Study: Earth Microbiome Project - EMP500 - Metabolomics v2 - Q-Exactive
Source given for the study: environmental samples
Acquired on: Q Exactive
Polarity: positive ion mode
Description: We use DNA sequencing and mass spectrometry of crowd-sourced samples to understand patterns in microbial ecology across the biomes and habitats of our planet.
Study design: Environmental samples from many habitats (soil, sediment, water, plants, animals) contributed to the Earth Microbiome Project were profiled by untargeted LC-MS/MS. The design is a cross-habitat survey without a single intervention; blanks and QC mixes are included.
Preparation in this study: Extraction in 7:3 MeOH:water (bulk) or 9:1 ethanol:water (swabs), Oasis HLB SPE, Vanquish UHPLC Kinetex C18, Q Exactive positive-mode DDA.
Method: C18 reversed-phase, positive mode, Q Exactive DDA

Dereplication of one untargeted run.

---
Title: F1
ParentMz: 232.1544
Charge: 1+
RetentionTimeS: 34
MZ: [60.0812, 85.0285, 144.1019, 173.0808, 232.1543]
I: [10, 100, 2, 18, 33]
assignment: ["C3H10N+", "C4H5O2+", "C7H14NO2+", "C8H13O4+", "precursor"]
Assignment: C11H22NO4, seen as [M]+: CAR 4:0.

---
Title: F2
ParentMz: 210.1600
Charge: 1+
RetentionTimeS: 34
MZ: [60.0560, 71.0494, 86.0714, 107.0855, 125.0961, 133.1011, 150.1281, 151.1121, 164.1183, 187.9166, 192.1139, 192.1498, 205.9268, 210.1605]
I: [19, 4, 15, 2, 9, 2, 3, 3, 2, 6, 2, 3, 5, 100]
assignment: [null, "C4H7O+", "C3H8N3+", "C8H11+", "C8H13O+", "C10H13+", "C10H16N+", "C10H15O+", "C9H14N3+", null, null, "C11H18N3+", null, "precursor"]
Assignment: Ion formula probably C11H20N3O+. Estimated probability 0.66.

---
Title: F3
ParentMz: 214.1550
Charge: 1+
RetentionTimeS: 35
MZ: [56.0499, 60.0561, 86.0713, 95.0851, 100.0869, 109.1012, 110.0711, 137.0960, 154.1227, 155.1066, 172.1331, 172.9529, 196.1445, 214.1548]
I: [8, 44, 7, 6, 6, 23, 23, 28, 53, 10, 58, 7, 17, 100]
assignment: ["C3H6N+", null, "C3H8N3+", "C7H11+", "C4H10N3+", "C8H13+", "C5H8N3+", "C9H13O+", "C9H16NO+", "C9H15O2+", "C9H18NO2+", null, "C10H18N3O+", "precursor"]
Assignment: Ion formula C10H20N3O2+; adduct and structure open. Estimated probability 1.00.

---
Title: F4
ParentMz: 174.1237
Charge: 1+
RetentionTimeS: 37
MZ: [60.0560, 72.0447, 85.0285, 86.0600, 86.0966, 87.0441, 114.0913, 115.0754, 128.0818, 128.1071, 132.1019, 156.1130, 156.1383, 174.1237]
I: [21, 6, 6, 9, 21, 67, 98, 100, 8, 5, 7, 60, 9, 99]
assignment: [null, "C3H6NO+", "C4H5O2+", "C4H8NO+", "C5H12N+", "C4H7O2+", "C6H12NO+", "C6H11O2+", "C5H10N3O+", null, "C6H14NO2+", "C7H14N3O+", null, "precursor"]
Assignment: Ion C7H16N3O2+, likely [M+H]+ of C7H15N3O2; structure open. Estimated probability 0.89.

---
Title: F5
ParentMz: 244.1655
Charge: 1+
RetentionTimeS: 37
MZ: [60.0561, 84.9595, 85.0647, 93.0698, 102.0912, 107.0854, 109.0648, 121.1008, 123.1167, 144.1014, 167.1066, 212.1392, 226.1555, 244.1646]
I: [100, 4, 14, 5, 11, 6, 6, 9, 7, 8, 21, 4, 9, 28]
assignment: [null, null, "C5H9O+", "C7H9+", "C5H12NO+", "C8H11+", "C7H9O+", "C9H13+", "C9H15+", "C7H14NO2+", "C10H15O2+", "C10H18N3O2+", "C11H20N3O2+", "precursor"]
Assignment: Ion formula probably C11H22N3O3+. Estimated probability 0.66.

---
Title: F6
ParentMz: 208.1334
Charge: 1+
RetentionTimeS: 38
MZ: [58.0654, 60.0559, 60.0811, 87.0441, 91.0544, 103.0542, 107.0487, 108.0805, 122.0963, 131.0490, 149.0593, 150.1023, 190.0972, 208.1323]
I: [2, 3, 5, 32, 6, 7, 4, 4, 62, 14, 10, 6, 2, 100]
assignment: [null, null, "C3H10N+", "C4H7O2+", "C7H7+", "C8H7+", "C7H7O+", "C7H10N+", "C8H12N+", "C9H7O+", "C9H9O2+", null, null, "precursor"]
Assignment: Ion formula C12H18NO2+; adduct and structure open. Estimated probability 0.99.

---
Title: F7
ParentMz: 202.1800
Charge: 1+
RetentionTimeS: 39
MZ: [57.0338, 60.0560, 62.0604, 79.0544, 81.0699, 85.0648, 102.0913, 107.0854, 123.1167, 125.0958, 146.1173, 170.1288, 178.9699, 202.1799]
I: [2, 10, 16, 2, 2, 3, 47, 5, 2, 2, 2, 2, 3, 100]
assignment: [null, null, "C2H8NO+", null, "C6H9+", "C5H9O+", "C5H12NO+", null, "C9H15+", null, "C7H16NO2+", null, null, "precursor"]
Assignment: C11H23NO2, [M+H]+: 4-Hydroxy-1-(2-hydroxyethyl)-2,2,6,6-tetramethylpiperidine or an isomer (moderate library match). CC1(C)CC(O)CC(C)(C)N1CCO

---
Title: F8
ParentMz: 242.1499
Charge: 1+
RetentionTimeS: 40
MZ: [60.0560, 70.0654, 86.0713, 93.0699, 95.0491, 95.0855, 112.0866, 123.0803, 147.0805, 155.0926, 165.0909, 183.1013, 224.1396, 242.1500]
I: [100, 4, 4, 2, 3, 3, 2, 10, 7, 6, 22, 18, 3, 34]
assignment: [null, "C4H8N+", null, null, null, null, null, "C8H11O+", "C10H11O+", null, "C10H13O2+", "C10H15O3+", null, "precursor"]
Assignment: Ion C11H20N3O3+, likely [M+H]+ of C11H19N3O3; structure open. Estimated probability 0.74.

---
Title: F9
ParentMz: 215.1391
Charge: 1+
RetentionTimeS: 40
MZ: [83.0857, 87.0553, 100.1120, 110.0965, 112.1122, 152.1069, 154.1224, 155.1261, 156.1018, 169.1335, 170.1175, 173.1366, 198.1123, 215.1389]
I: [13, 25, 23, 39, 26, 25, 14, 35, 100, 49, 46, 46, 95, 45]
assignment: ["C6H11+", "C3H7N2O+", "C6H14N+", "C7H12N+", "C7H14N+", "C9H14NO+", "C9H16NO+", null, "C8H14NO2+", "C9H17N2O+", "C9H16NO2+", null, "C10H16NO3+", "precursor"]
Assignment: Ion C10H19N2O3+, likely [M+H]+ of C10H18N2O3; structure open. Class: Carboxylic acids and derivatives. Estimated probability 0.93.

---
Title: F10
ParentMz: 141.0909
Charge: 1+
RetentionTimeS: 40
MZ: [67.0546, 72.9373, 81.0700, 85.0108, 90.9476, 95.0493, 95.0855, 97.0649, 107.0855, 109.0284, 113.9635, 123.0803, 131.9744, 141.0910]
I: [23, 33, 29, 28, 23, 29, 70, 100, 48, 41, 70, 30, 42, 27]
assignment: ["C5H7+", null, "C6H9+", null, null, "C6H7O+", "C7H11+", "C6H9O+", null, null, null, "C8H11O+", null, "precursor"]
Assignment: Ion formula C8H13O2+; adduct and structure open. Estimated probability 0.99.

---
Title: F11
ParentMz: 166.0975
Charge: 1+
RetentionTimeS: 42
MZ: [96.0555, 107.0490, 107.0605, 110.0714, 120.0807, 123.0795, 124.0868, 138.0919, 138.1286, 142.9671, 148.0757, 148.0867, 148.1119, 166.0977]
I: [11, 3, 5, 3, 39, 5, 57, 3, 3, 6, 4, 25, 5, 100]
assignment: ["C4H6N3+", "C7H7O+", "C6H7N2+", "C5H8N3+", null, null, "C6H10N3+", null, null, null, null, "C8H10N3+", null, "precursor"]
Assignment: Ion C8H12N3O+, likely [M+H]+ of C8H11N3O; structure open. Estimated probability 0.94.
Ranked candidates for C8H11N3O [M+H]+: N-(4,6-dimethylpyrimidin-2-yl)acetamide, CC(=O)Nc1nc(C)cc(C)n1 (14%); N-(2,4-diaminophenyl)acetamide, CC(=O)Nc1ccc(N)cc1N (3%); something else (83%)

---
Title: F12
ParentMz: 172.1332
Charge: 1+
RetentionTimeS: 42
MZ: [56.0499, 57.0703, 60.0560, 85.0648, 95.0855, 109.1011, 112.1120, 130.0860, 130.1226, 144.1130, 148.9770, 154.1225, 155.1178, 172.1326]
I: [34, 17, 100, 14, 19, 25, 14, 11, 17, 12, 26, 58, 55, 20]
assignment: ["C3H6N+", "C4H9+", null, "C5H9O+", "C7H11+", "C8H13+", "C7H14N+", "C6H12NO2+", "C7H16NO+", null, null, "C9H16NO+", null, "precursor"]
Assignment: Ion formula C9H18NO2+; adduct and structure open. Estimated probability 0.94.

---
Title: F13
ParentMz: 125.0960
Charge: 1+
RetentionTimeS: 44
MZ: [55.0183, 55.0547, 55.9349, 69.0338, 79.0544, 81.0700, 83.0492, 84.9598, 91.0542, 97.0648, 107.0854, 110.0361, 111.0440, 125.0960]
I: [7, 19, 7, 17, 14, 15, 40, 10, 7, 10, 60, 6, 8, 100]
assignment: ["C3H3O+", "C4H7+", null, "C4H5O+", "C6H7+", "C6H9+", "C5H7O+", null, "C7H7+", "C6H9O+", "C8H11+", null, null, "precursor"]
Assignment: Ion formula C8H13O+; adduct and structure open. Estimated probability 1.00.

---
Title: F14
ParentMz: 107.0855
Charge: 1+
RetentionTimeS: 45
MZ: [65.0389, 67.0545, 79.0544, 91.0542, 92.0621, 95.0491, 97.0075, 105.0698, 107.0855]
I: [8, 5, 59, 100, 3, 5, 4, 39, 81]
assignment: ["C5H5+", "C5H7+", "C6H7+", "C7H7+", null, null, null, null, "precursor"]
Assignment: Ion formula C8H11+; adduct and structure open. Estimated probability 1.00.

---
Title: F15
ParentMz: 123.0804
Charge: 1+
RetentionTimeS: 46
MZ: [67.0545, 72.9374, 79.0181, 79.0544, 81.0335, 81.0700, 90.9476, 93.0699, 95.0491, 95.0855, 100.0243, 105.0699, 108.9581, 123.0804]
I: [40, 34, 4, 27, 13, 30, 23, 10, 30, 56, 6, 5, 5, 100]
assignment: ["C5H7+", null, "C5H3O+", "C6H7+", "C5H5O+", "C6H9+", null, "C7H9+", "C6H7O+", "C7H11+", null, "C8H9+", null, "precursor"]
Assignment: Ion formula C8H11O+; adduct and structure open. Estimated probability 1.00.

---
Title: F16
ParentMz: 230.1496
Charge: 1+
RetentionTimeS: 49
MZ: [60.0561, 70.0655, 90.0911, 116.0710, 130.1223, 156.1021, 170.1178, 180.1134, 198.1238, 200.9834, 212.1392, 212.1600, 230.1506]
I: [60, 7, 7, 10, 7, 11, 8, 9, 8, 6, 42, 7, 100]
assignment: [null, "C4H8N+", "C4H12NO+", "C5H10NO2+", "C7H16NO+", "C8H14NO2+", "C9H16NO2+", "C9H14N3O+", "C9H16N3O2+", null, "C10H18N3O2+", null, "precursor"]
Assignment: Ion C10H20N3O3+, likely [M+H]+ of C10H19N3O3; structure open. Estimated probability 0.81.

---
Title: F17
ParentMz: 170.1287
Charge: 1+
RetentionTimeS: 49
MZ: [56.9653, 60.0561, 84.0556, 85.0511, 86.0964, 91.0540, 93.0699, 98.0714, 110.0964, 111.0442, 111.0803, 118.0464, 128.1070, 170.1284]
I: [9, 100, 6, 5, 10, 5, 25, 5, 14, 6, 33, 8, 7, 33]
assignment: [null, null, "C3H6N3+", null, "C5H12N+", "C7H7+", "C7H9+", "C4H8N3+", "C7H12N+", null, "C7H11O+", null, "C7H14NO+", "precursor"]
Assignment: Ion formula C8H16N3O+; adduct and structure open. Estimated probability 0.99.

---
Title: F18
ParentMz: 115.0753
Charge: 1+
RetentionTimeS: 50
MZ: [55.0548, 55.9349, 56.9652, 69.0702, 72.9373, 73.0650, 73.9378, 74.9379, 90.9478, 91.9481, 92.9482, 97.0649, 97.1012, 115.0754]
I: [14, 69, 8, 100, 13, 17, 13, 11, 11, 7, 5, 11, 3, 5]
assignment: ["C4H7+", null, null, "C5H9+", null, "C4H9O+", null, null, null, null, null, "C6H9O+", null, "precursor"]
Assignment: Ion C6H11O2+, likely [M+H]+ of C6H10O2; structure open. Estimated probability 0.96.
Ranked candidates for C6H10O2 [M+H]+: Caprolactone, O=C1CCCCCO1 (34%); something else (66%)

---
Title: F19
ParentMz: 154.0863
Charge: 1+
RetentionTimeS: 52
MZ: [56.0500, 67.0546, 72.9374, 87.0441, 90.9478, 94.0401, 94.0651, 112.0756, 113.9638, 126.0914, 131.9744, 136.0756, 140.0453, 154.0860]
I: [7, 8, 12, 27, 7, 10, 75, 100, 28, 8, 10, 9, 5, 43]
assignment: ["C3H6N+", "C5H7+", null, "C4H7O2+", null, null, "C6H8N+", "C6H10NO+", null, "C7H12NO+", null, "C8H10NO+", null, "precursor"]
Assignment: Ion formula C8H12NO2+; adduct and structure open. Estimated probability 1.00.

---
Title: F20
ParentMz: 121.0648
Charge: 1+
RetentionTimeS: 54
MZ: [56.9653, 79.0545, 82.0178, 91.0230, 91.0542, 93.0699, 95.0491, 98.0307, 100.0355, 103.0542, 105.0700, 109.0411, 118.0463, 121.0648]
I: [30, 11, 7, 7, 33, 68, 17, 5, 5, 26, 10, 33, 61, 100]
assignment: [null, "C6H7+", null, null, "C7H7+", "C7H9+", "C6H7O+", null, null, "C8H7+", null, null, null, "precursor"]
Assignment: Ion formula C8H9O+; adduct and structure open. Estimated probability 0.93.
